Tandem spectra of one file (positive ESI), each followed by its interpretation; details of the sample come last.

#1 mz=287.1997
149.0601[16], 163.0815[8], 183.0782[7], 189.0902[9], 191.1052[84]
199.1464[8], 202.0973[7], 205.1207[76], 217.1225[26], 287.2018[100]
The ion is C19H27O2+. Retention 459 s.
Peak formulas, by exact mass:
- m/z 287.2018 C19H27O2+ precursor
- m/z 217.1225 C14H17O2+ (loss of C5H10)
- m/z 205.1207 C13H17O2+ (loss of C6H10)
- m/z 199.1464 C15H19+ (loss of C4H8O2)
- m/z 191.1052 C12H15O2+ (loss of C7H12)
- m/z 189.0902 C12H13O2+ (loss of C7H14)
- m/z 149.0601 C9H9O2+ (loss of C10H18)

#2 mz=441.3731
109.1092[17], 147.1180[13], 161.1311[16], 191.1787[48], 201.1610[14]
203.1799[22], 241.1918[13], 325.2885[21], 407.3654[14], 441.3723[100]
The ion is C30H49O2+. Retention 461 s.
Peak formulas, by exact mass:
- m/z 441.3723 C30H49O2+ precursor
- m/z 325.2885 C24H37+ (loss of C6H12O2)
- m/z 203.1799 C15H23+
- m/z 191.1787 C14H23+
- m/z 161.1311 C12H17+
- m/z 147.1180 C11H15+

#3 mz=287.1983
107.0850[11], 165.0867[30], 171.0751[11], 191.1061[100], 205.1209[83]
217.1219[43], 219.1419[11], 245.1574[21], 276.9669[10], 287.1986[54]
The ion is C19H27O2+. Retention 467 s.
Peak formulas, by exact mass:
- m/z 287.1986 C19H27O2+ precursor
- m/z 217.1219 C14H17O2+ (loss of C5H10)
- m/z 205.1209 C13H17O2+ (loss of C6H10)
- m/z 191.1061 C12H15O2+ (loss of C7H12)
- m/z 107.0850 C8H11+ (loss of C11H16O2)

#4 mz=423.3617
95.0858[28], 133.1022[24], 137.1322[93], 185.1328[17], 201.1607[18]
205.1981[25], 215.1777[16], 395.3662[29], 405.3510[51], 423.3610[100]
The ion is C30H47O+. Retention 473 s.
Peak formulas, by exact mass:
- m/z 423.3610 C30H47O+ precursor
- m/z 405.3510 C30H45+ (loss of H2O)
- m/z 395.3662 C29H47+ (loss of CO)
- m/z 215.1777 C16H23+
- m/z 185.1328 C14H17+
- m/z 137.1322 C10H17+
- m/z 133.1022 C10H13+
- m/z 95.0858 C7H11+

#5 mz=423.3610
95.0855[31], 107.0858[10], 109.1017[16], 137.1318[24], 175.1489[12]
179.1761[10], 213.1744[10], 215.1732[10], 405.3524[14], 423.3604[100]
The ion is C30H47O+. Retention 475 s.
Peak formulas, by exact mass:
- m/z 423.3604 C30H47O+ precursor
- m/z 405.3524 C30H45+ (loss of H2O)
- m/z 175.1489 C13H19+
- m/z 137.1318 C10H17+
- m/z 109.1017 C8H13+
- m/z 107.0858 C8H11+
- m/z 95.0855 C7H11+

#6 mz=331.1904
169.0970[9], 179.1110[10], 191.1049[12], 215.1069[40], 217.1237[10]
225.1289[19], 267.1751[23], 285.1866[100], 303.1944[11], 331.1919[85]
C20H27O4+; most likely C20H26O4 as [M+H]+. No structure assigned. Likely class: Prenol lipids. Retention 479 s.
Peak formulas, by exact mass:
- m/z 331.1919 C20H27O4+ precursor
- m/z 303.1944 C19H27O3+ (loss of CO)
- m/z 285.1866 C19H25O2+ (loss of CH2O2)
- m/z 267.1751 C19H23O+ (loss of CH2O2 + H2O)
- m/z 225.1289 C16H17O+ (loss of C4H10O3)
- m/z 217.1237 C14H17O2+ (loss of C6H10O2)
- m/z 215.1069 C14H15O2+ (loss of C6H12O2)
- m/z 191.1049 C12H15O2+ (loss of C8H12O2)
Ranked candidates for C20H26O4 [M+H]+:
- 38% Carnosol, CC(C)c1cc2c(c(O)c1O)C13CCCC(C)(C)C1CC2OC3=O
- 4% CC(C)c1cc(O)c2c(c1O)C1CC3C(C)(C)CCCC23C(=O)O1
- 58% other

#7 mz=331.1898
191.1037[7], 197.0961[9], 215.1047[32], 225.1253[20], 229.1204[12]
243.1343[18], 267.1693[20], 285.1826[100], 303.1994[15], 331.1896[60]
[M+H]+, C20H26O4, C123CCCC(C)(C)C1CC(OC2=O)c1cc(C(C)C)c(O)c(O)c13, carnosol [level 2]. Retention 482 s.
Peak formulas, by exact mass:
- m/z 331.1896 C20H27O4+ precursor
- m/z 285.1826 C19H25O2+ (loss of CH2O2)
- m/z 229.1204 C15H17O2+ (loss of C5H10O2)
- m/z 225.1253 C16H17O+ (loss of C4H10O3)
- m/z 215.1047 C14H15O2+ (loss of C6H12O2)
- m/z 197.0961 C14H13O+ (loss of C6H14O3)

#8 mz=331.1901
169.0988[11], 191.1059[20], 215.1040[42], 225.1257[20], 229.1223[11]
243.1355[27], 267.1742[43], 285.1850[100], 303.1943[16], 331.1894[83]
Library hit: carnosol; C20H26O4; [M+H]+; CC(C)c1cc2c(c(O)c1O)C13CCCC(C)(C)C1CC2OC3=O. Retention 484 s.
Peak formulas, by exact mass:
- m/z 331.1894 C20H27O4+ precursor
- m/z 303.1943 C19H27O3+ (loss of CO)
- m/z 285.1850 C19H25O2+ (loss of CH2O2)
- m/z 267.1742 C19H23O+ (loss of CH2O2 + H2O)
- m/z 229.1223 C15H17O2+ (loss of C5H10O2)
- m/z 225.1257 C16H17O+ (loss of C4H10O3)
- m/z 191.1059 C12H15O2+ (loss of C8H12O2)

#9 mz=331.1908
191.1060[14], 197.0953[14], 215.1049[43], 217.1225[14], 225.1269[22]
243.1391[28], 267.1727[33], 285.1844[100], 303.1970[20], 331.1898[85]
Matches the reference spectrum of carnosol. Formula C20H26O4, ion [M+H]+, structure CC(C)c1cc2c(c(O)c1O)C13CCCC(C)(C)C1CC2OC3=O. Retention 486 s.
Peak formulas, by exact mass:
- m/z 331.1898 C20H27O4+ precursor
- m/z 303.1970 C19H27O3+ (loss of CO)
- m/z 285.1844 C19H25O2+ (loss of CH2O2)
- m/z 267.1727 C19H23O+ (loss of CH2O2 + H2O)
- m/z 243.1391 C16H19O2+ (loss of C4H8O2)
- m/z 225.1269 C16H17O+ (loss of C4H10O3)
- m/z 217.1225 C14H17O2+ (loss of C6H10O2)
- m/z 215.1049 C14H15O2+ (loss of C6H12O2)
- m/z 197.0953 C14H13O+ (loss of C6H14O3)
- m/z 191.1060 C12H15O2+ (loss of C8H12O2)

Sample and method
Sample origin: Rosmarinus officinalis
Acquired on: Maxis II qTOF
Setting: plant zone 2
Material: leaf
Method: Maxis II qTOF
Data set: Rosmarinus officinalis - Rosemary plant - 3D molecular cartography
MassIVE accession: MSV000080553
